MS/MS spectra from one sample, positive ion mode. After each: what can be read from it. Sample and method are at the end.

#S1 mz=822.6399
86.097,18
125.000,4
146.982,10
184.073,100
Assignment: C48H89NO7P+; most likely C48H88NO7P as [M+H]+. No structure assigned. Estimated probability 0.99. Eluted at 595 s.
Peak formulas, by exact mass: 184.073 = C5H15NO4P+; 125.000 = C2H6O4P+; 86.097 = C5H12N+

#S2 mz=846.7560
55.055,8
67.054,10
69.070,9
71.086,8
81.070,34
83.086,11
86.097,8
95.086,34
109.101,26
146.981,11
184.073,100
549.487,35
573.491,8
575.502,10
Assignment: Level 3: TG 50:3 | C53H96O6 | [M+NH4]+. Eluted at 617 s.
Peak formulas, by exact mass: 575.502 = C37H67O4+; 549.487 = C35H65O4+; 109.101 = C8H13+; 95.086 = C7H11+; 83.086 = C6H11+; 81.070 = C6H9+; 71.086 = C5H11+; 69.070 = C5H9+; 67.054 = C5H7+; 55.055 = C4H7+

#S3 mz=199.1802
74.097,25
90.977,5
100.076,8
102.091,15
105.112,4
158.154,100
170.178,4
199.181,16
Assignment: The ion is C11H23N2O+. Class: Organic carbonic acids and derivatives. Estimated probability 0.99. Eluted at 623 s.
Peak formulas, by exact mass: 199.181 = C11H23N2O+ (precursor); 158.154 = C9H20NO+; 102.091 = C5H12NO+; 100.076 = C5H10NO+; 74.097 = C4H12N+

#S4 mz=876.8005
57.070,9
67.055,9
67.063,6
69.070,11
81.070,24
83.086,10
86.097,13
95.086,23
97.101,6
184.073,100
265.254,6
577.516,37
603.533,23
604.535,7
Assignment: The ion is best explained as C55H106NO6+. Eluted at 626 s.
Peak formulas, by exact mass: 603.533 = C39H71O4+; 184.073 = C9H12O4+•; 97.101 = C7H13+; 95.086 = C7H11+; 86.097 = C5H12N+; 83.086 = C6H11+; 81.070 = C6H9+; 69.070 = C5H9+; 67.055 = C5H7+; 57.070 = C4H9+

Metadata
Organism: Homo sapiens
Acquired on: Q Exactive
This injection: material: serum (NIST SRM 1950); dose: dilution factor 5; method: Kinetex 1.7 um C18; extract: 80% ethanol
Dataset: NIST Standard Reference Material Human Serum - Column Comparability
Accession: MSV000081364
